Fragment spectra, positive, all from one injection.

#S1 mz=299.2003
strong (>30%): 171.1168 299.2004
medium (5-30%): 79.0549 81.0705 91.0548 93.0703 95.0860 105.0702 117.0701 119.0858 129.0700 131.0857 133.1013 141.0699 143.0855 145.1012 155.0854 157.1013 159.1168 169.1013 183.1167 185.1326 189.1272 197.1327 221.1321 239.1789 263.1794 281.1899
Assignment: Ion formula C20H27O2+; adduct and structure open. RT 8.2 min.
Fragment ions: 79.0549 C6H7+ | 81.0705 C6H9+ | 91.0548 C7H7+ | 93.0703 C7H9+ | 95.0860 C7H11+ | 105.0702 C8H9+ | 117.0701 C9H9+ | 119.0858 C9H11+ | 129.0700 C10H9+ | 131.0857 C10H11+ | 141.0699 C11H9+ | 143.0855 C11H11+ | 145.1012 C11H13+ | 155.0854 C12H11+ | 157.1013 C12H13+ | 159.1168 C12H15+ | 169.1013 C13H13+ | 171.1168 C13H15+ | 183.1167 C14H15+ | 185.1326 C14H17+ | 189.1272 C13H17O+ | 197.1327 C15H17+ | 221.1321 C17H17+ loss of C3H10O2 | 239.1789 C18H23+ loss of C2H4O2 | 263.1794 C20H23+ loss of 2 H2O | 281.1899 C20H25O+ loss of H2O | 299.2004 C20H27O2+ (precursor)

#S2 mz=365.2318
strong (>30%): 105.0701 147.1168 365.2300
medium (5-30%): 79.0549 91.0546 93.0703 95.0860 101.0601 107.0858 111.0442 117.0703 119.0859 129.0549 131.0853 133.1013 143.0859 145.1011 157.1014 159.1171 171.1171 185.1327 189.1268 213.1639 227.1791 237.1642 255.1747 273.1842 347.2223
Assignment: Ion formula C21H33O5+; adduct and structure open. RT 8.3 min.
Fragment ions: 79.0549 C6H7+ | 91.0546 C7H7+ | 93.0703 C7H9+ | 95.0860 C7H11+ | 101.0601 C5H9O2+ | 105.0701 C8H9+ | 107.0858 C8H11+ | 111.0442 C6H7O2+ | 117.0703 C9H9+ | 119.0859 C9H11+ | 129.0549 C6H9O3+ | 131.0853 C10H11+ | 143.0859 C11H11+ | 145.1011 C11H13+ | 147.1168 C11H15+ | 157.1014 C12H13+ | 159.1171 C12H15+ | 171.1171 C13H15+ | 185.1327 C14H17+ | 189.1268 C13H17O+ | 213.1639 C16H21+ | 227.1791 C17H23+ | 237.1642 C18H21+ | 255.1747 C18H23O+ | 347.2223 C21H31O4+ loss of H2O | 365.2300 C21H33O5+ (precursor)

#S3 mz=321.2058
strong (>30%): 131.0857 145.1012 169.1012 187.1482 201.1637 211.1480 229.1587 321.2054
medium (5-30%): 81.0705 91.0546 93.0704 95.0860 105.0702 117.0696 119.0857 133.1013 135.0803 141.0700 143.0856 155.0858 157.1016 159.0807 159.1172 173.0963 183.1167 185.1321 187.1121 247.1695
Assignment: Likely formula C19H28O4 ([M+H]+, ion C19H29O4+). RT 8.3 min.
Fragment ions: 81.0705 C6H9+ | 91.0546 C7H7+ | 93.0704 C7H9+ | 95.0860 C7H11+ | 105.0702 C8H9+ | 117.0696 C9H9+ | 119.0857 C9H11+ | 131.0857 C10H11+ | 135.0803 C9H11O+ | 141.0700 C11H9+ | 143.0856 C11H11+ | 145.1012 C11H13+ | 155.0858 C12H11+ | 157.1016 C12H13+ | 159.0807 C11H11O+ | 159.1172 C12H15+ | 169.1012 C13H13+ | 173.0963 C12H13O+ | 185.1321 C14H17+ | 187.1121 C13H15O+ | 187.1482 C14H19+ | 201.1637 C15H21+ | 211.1480 C16H19+ | 229.1587 C16H21O+ loss of C3H8O3 | 247.1695 C16H23O2+ loss of C3H6O2 | 321.2054 C19H29O4+ (precursor)

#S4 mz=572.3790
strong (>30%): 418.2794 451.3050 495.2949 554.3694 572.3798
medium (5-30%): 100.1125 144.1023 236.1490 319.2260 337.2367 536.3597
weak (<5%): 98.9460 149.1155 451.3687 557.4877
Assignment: Formula C30H53NO9 ([M+H]+), rings plus double bonds: 5. No structure assigned. RT 8.3 min.
Fragment ions: 100.1125 C6H14N+ | 144.1023 C7H14NO2+ | 236.1490 C10H22NO5+ | 418.2794 C21H40NO7+ | 451.3050 C26H43O6+ | 495.2949 C27H43O8+ loss of C3H11NO | 536.3597 C30H50NO7+ loss of 2 H2O | 554.3694 C30H52NO8+ loss of H2O | 572.3798 C30H54NO9+ (precursor)

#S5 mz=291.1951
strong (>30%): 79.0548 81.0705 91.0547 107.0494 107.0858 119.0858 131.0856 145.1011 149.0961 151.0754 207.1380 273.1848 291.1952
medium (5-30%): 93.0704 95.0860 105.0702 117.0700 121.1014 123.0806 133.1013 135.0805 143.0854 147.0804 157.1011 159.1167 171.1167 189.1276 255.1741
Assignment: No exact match. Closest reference: FA 18:4+1O, CCC=CCC1C(=O)C=CC1CCCCCCCC(=O)O ([M+H-H2O]+ 275.2006), shifted by +15.9949 (+O). Ion formula C18H27O3+. The scaffold is a hypothesis. RT 8.3 min.
Fragment ions: 79.0548 C6H7+ | 81.0705 C6H9+ | 91.0547 C7H7+ | 93.0704 C7H9+ | 95.0860 C7H11+ | 105.0702 C8H9+ | 107.0494 C7H7O+ | 107.0858 C8H11+ | 117.0700 C9H9+ | 119.0858 C9H11+ | 123.0806 C8H11O+ | 131.0856 C10H11+ | 135.0805 C9H11O+ | 143.0854 C11H11+ | 145.1011 C11H13+ | 147.0804 C10H11O+ | 149.0961 C10H13O+ | 151.0754 C9H11O2+ | 157.1011 C12H13+ | 159.1167 C12H15+ | 171.1167 C13H15+ | 189.1276 C13H17O+ | 207.1380 C13H19O2+ loss of C5H8O | 255.1741 C18H23O+ loss of 2 H2O | 273.1848 C18H25O2+ loss of H2O | 291.1952 C18H27O3+ (precursor)

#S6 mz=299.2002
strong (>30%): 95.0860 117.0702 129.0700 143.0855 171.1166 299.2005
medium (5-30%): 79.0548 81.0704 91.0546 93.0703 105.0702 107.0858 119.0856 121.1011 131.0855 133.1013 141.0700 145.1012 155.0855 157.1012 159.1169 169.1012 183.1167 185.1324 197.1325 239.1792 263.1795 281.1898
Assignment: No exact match. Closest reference: FA 20:5;O ([M+H-H2O]+ 301.2162), shifted by -2.0157 (-H2). Ion formula C20H27O2+. Treat the relationship as a lead only. RT 8.3 min.
Fragment ions: 79.0548 C6H7+ | 81.0704 C6H9+ | 91.0546 C7H7+ | 93.0703 C7H9+ | 95.0860 C7H11+ | 105.0702 C8H9+ | 107.0858 C8H11+ | 117.0702 C9H9+ | 119.0856 C9H11+ | 129.0700 C10H9+ | 131.0855 C10H11+ | 141.0700 C11H9+ | 143.0855 C11H11+ | 145.1012 C11H13+ | 155.0855 C12H11+ | 157.1012 C12H13+ | 159.1169 C12H15+ | 169.1012 C13H13+ | 171.1166 C13H15+ | 183.1167 C14H15+ | 185.1324 C14H17+ | 197.1325 C15H17+ | 239.1792 C18H23+ loss of C2H4O2 | 263.1795 C20H23+ loss of 2 H2O | 281.1898 C20H25O+ loss of H2O | 299.2005 C20H27O2+ (precursor)

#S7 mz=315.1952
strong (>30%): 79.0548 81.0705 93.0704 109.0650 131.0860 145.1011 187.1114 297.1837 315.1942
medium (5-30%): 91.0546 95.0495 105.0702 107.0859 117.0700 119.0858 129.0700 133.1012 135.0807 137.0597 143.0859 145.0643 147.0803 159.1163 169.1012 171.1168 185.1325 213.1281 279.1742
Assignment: Ion formula C20H27O3+; adduct and structure open. RT 8.4 min.
Fragment ions: 79.0548 C6H7+ | 81.0705 C6H9+ | 91.0546 C7H7+ | 93.0704 C7H9+ | 95.0495 C6H7O+ | 105.0702 C8H9+ | 107.0859 C8H11+ | 109.0650 C7H9O+ | 117.0700 C9H9+ | 119.0858 C9H11+ | 129.0700 C10H9+ | 131.0860 C10H11+ | 135.0807 C9H11O+ | 137.0597 C8H9O2+ | 143.0859 C11H11+ | 145.0643 C10H9O+ | 145.1011 C11H13+ | 147.0803 C10H11O+ | 159.1163 C12H15+ | 169.1012 C13H13+ | 171.1168 C13H15+ | 185.1325 C14H17+ | 187.1114 C13H15O+ | 213.1281 C15H17O+ | 279.1742 C20H23O+ loss of 2 H2O | 315.1942 C20H27O3+ (precursor)

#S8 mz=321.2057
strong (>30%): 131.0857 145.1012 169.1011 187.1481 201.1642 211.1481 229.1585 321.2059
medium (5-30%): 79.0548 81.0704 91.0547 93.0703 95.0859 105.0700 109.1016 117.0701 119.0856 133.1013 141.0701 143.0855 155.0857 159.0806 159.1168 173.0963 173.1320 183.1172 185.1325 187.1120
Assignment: Likely formula C19H28O4 ([M+H]+, ion C19H29O4+). RT 8.4 min.
Fragment ions: 79.0548 C6H7+ | 81.0704 C6H9+ | 91.0547 C7H7+ | 93.0703 C7H9+ | 95.0859 C7H11+ | 105.0700 C8H9+ | 109.1016 C8H13+ | 117.0701 C9H9+ | 119.0856 C9H11+ | 131.0857 C10H11+ | 141.0701 C11H9+ | 143.0855 C11H11+ | 145.1012 C11H13+ | 155.0857 C12H11+ | 159.0806 C11H11O+ | 159.1168 C12H15+ | 169.1011 C13H13+ | 173.0963 C12H13O+ | 173.1320 C13H17+ | 185.1325 C14H17+ | 187.1120 C13H15O+ | 187.1481 C14H19+ | 201.1642 C15H21+ | 211.1481 C16H19+ | 229.1585 C16H21O+ loss of C3H8O3 | 321.2059 C19H29O4+ (precursor)

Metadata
Source given for the study: environmental samples
Instrument: Q Exactive
Preparation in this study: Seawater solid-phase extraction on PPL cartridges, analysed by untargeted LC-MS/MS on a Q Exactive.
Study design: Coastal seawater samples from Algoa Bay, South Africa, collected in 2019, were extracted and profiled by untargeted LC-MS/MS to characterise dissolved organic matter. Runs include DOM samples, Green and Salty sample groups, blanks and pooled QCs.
Material: coastal sea water DOM
Extract: PPL solid-phase extraction
Title: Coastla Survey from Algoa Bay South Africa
